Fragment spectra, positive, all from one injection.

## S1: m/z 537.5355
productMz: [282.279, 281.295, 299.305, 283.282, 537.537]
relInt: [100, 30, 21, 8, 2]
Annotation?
Ion C34H69N2O2+, likely [M+H]+ of C34H68N2O2; structure open. Likely class: Fatty Acyls. RT = 184 s.
Chance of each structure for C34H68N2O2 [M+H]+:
0.58 N-[2-(hexadecanoylamino)ethyl]hexadecanamide, CCCCCCCCCCCCCCCC(=O)NCCNC(=O)CCCCCCCCCCCCCCC
0.42 not listed
Fragment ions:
537.537 precursor
299.305 C18H39N2O+
282.279 C18H36NO+
281.295 C18H37N2+

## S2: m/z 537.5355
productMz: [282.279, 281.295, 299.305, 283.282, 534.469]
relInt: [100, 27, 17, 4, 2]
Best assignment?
Ion C34H69N2O2+, likely [M+H]+ of C34H68N2O2; structure open. Likely class: Fatty Acyls. RT = 204 s.
Chance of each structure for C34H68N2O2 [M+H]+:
0.58 N-[2-(hexadecanoylamino)ethyl]hexadecanamide, CCCCCCCCCCCCCCCC(=O)NCCNC(=O)CCCCCCCCCCCCCCC
0.42 not listed
Fragment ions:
299.305 C18H39N2O+
282.279 C18H36NO+
281.295 C18H37N2+

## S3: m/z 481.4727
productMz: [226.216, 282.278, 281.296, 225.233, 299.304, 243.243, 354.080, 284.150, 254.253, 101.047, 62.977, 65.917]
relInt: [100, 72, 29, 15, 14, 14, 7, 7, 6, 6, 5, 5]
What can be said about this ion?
Ion C30H61N2O2+, likely [M+H]+ of C30H60N2O2; structure open. RT = 219 s.
Chance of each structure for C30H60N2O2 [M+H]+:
0.18 CCCCCCCCCCCCCCCC(=O)NCCNC(=O)CCCCCCCCCCC (in silico)
0.82 not listed
Fragment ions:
299.304 C18H39N2O+
282.278 C18H36NO+
281.296 C18H37N2+
243.243 C14H31N2O+
226.216 C14H28NO+
225.233 C14H29N2+

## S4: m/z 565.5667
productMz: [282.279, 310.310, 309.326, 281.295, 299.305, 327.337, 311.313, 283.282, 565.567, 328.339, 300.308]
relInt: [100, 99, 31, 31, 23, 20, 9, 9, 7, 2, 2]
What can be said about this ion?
Ion C36H73N2O2+, likely [M+H]+ of C36H72N2O2; structure open. Likely class: Fatty Acyls. RT = 232 s.
Chance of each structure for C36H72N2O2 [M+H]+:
0.56 N-[2-(hexadecanoylamino)ethyl]octadecanamide, CCCCCCCCCCCCCCCCCC(=O)NCCNC(=O)CCCCCCCCCCCCCCC
0.44 not listed
Fragment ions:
565.567 precursor
327.337 C20H43N2O+
310.310 C20H40NO+
309.326 C20H41N2+
299.305 C18H39N2O+
282.279 C18H36NO+
281.295 C18H37N2+

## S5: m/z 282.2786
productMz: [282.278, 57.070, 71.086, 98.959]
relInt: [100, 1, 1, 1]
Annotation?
The ion is C18H36NO+. Possibly formed in the source. RT = 310 s.
Fragment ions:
282.278 precursor
71.086 C5H11+
57.070 C4H9+

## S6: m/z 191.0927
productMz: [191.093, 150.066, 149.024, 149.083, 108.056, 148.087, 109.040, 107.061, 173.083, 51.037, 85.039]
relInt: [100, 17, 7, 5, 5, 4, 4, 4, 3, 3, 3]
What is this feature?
The ion is C9H11N4O+. RT = 341 s.
Fragment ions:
191.093 precursor
173.083 C9H9N4+
150.066 C7H8N3O+
149.083 C7H9N4+
148.087 C8H10N3+
109.040 C5H5N2O+
108.056 C5H6N3+
107.061 C6H7N2+
85.039 C3H5N2O+

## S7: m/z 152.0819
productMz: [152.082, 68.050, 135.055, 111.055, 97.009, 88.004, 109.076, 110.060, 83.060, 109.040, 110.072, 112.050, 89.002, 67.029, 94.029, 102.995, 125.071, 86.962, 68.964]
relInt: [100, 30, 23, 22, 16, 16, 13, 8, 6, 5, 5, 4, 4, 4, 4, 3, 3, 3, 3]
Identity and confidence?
Tentative composition C7H10N3O+. RT = 341 s.
Fragment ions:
152.082 precursor
135.055 C7H7N2O+
125.071 C6H9N2O+
112.050 C4H6N3O+
111.055 C5H7N2O+
110.072 C5H8N3+
110.060 C6H8NO+
109.076 C6H9N2+
109.040 C5H5N2O+
94.029 C5H4NO+
83.060 C4H7N2+
68.050 C4H6N+
67.029 C3H3N2+

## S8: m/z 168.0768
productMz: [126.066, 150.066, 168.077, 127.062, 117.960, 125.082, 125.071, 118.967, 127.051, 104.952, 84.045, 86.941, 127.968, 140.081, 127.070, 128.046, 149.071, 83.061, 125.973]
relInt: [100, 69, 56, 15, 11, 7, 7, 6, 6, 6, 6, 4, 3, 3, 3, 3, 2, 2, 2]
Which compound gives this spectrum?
Ion C7H10N3O2+, likely [M+H]+ of C7H9N3O2; structure open. RT = 342 s.
Fragment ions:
168.077 precursor
150.066 C7H8N3O+
127.051 C5H7N2O2+
126.066 C5H8N3O+
125.071 C6H9N2O+
84.045 C4H6NO+

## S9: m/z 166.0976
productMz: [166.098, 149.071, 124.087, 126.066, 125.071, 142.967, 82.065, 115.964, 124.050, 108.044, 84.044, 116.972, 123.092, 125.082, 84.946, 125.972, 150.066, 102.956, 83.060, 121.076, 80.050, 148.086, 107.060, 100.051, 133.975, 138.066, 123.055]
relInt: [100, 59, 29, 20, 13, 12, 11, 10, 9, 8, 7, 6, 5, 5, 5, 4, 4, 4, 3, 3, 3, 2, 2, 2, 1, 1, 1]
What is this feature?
The ion is C8H12N3O+. RT = 343 s.
Fragment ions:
166.098 precursor
150.066 C7H8N3O+
149.071 C8H9N2O+
126.066 C5H8N3O+
125.071 C6H9N2O+
124.087 C6H10N3+
124.050 C5H6N3O+
123.092 C7H11N2+
121.076 C7H9N2+
108.044 C6H6NO+
84.044 C4H6NO+
83.060 C4H7N2+
82.065 C5H8N+
80.050 C5H6N+

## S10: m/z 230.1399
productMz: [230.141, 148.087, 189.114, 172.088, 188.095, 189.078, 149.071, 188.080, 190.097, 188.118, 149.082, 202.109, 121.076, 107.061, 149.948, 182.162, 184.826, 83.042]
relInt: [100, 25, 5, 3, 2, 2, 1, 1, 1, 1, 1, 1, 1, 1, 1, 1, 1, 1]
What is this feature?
Ion C12H16N5+, likely [M+H]+ of C12H15N5; structure open. RT = 343 s.
Chance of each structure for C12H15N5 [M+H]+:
0.32 Cc1cc(Nc2cc(C)nc(C)n2)nc(C)n1
0.68 not listed
Fragment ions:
230.141 precursor
202.109 C10H12N5+
189.114 C10H13N4+
188.118 C11H14N3+
172.088 C10H10N3+
149.082 C7H9N4+
148.087 C8H10N3+
121.076 C7H9N2+
107.061 C6H7N2+

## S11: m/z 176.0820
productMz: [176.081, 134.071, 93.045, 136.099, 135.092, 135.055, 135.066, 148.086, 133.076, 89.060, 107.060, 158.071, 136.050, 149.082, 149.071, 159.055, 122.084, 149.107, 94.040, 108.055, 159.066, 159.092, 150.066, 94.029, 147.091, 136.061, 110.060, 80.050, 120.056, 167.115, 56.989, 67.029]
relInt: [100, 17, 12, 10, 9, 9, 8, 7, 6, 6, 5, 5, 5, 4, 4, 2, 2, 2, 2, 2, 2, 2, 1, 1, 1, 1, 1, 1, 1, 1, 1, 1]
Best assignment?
The ion is C9H10N3O+. RT = 343 s.
Fragment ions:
176.081 precursor
159.055 C9H7N2O+
158.071 C9H8N3+
150.066 C7H8N3O+
149.071 C8H9N2O+
148.086 C8H10N3+
136.050 C6H6N3O+
135.055 C7H7N2O+
134.071 C7H8N3+
133.076 C8H9N2+
122.084 C7H10N2+•
120.056 C6H6N3+
110.060 C6H8NO+
108.055 C5H6N3+
107.060 C6H7N2+
94.040 C4H4N3+
94.029 C5H4NO+
93.045 C5H5N2+
80.050 C5H6N+
67.029 C3H3N2+

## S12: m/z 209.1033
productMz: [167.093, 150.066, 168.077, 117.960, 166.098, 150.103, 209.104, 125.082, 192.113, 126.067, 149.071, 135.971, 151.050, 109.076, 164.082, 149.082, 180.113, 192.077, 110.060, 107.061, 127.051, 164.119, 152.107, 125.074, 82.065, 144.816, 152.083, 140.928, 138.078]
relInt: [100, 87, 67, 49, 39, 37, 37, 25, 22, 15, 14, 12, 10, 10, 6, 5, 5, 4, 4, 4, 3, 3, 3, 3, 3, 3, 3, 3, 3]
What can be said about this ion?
The ion is C9H13N4O2+. RT = 344 s.
Fragment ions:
209.104 precursor
192.077 C9H10N3O2+
168.077 C7H10N3O2+
167.093 C7H11N4O+
166.098 C8H12N3O+
164.082 C8H10N3O+
151.050 C7H7N2O2+
150.103 C8H12N3+
150.066 C7H8N3O+
149.082 C7H9N4+
149.071 C8H9N2O+
126.067 C5H8N3O+
125.082 C5H9N4+
109.076 C6H9N2+

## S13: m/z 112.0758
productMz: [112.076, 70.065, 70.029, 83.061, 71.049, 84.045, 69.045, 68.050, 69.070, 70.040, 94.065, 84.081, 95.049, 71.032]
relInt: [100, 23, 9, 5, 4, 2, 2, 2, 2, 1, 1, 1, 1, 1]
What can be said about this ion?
Ion C6H10NO+, likely [M+H]+ of C6H9NO; structure open. RT = 344 s.
Chance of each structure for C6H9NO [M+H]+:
0.08 N-Vinyl-2-pyrrolidone, C=CN1CCCC1=O
0.05 2-methyl-3,5-dihydro-2H-pyridin-4-one, CC1CC(=O)CC=N1
0.04 Cc1nc(C)c(C)o1
0.03 4-[(E)-prop-1-enyl]azetidin-2-one, CC=CC1CC(=O)N1
0.80 not listed
Fragment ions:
112.076 precursor
94.065 C6H8N+
84.081 C5H10N+
84.045 C4H6NO+
71.049 C4H7O+
70.065 C4H8N+
70.029 C3H4NO+
69.070 C5H9+
68.050 C4H6N+

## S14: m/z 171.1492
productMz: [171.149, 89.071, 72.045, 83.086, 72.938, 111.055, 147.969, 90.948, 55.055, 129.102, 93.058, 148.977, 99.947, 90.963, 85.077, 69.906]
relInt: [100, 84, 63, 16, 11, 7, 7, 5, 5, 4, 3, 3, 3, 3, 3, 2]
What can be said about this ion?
Ion C9H19N2O+, likely [M+H]+ of C9H18N2O; structure open. RT = 345 s.
Chance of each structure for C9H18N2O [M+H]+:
0.46 3-Cyclohexyl-1,1-dimethylurea, CN(C)C(=O)NC1CCCCC1
0.54 not listed
Fragment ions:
171.149 precursor
129.102 C6H13N2O+
89.071 C3H9N2O+
83.086 C6H11+
72.045 C3H6NO+
55.055 C4H7+

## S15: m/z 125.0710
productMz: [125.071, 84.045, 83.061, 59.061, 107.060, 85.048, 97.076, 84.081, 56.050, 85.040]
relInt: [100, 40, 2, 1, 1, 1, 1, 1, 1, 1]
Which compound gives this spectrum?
The ion is C6H9N2O+. RT = 346 s.
Fragment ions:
125.071 precursor
84.045 C4H6NO+
83.061 C4H7N2+

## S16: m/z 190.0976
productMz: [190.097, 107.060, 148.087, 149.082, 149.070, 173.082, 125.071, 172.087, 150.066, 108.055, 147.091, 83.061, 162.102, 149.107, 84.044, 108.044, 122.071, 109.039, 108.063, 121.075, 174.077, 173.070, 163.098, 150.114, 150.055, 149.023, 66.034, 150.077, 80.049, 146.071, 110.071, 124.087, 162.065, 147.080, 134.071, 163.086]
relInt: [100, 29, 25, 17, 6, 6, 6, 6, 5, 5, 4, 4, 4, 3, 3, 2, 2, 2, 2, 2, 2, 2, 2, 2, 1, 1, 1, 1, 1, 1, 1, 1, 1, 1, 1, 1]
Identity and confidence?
The ion is C10H12N3O+. RT = 346 s.
Fragment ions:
190.097 precursor
172.087 C10H10N3+
162.102 C9H12N3+
150.066 C7H8N3O+
149.070 C8H9N2O+
148.087 C8H10N3+
147.091 C9H11N2+
125.071 C6H9N2O+
122.071 C6H8N3+
121.075 C7H9N2+
109.039 C5H5N2O+
108.055 C5H6N3+
108.044 C6H6NO+
107.060 C6H7N2+
84.044 C4H6NO+
83.061 C4H7N2+

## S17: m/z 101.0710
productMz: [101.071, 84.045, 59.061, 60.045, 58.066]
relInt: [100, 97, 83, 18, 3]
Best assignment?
Ion C4H9N2O+, likely [M+H]+ of C4H8N2O; structure open. Likely class: Carboxylic acids and derivatives. RT = 348 s.
Fragment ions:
101.071 precursor
84.045 C4H6NO+
60.045 C2H6NO+
59.061 C2H7N2+

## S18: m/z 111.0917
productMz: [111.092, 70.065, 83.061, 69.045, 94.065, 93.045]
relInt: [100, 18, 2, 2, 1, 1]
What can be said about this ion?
The ion is C6H11N2+. RT = 351 s.
Fragment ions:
111.092 precursor
94.065 C6H8N+
83.061 C4H7N2+
70.065 C4H8N+
69.045 C3H5N2+

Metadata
Instrument: Q Exactive
Study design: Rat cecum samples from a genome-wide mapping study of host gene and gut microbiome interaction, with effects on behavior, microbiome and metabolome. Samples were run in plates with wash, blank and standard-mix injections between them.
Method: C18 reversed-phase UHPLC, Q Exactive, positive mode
Run type: blank
Title: SEED - Rat Cecum
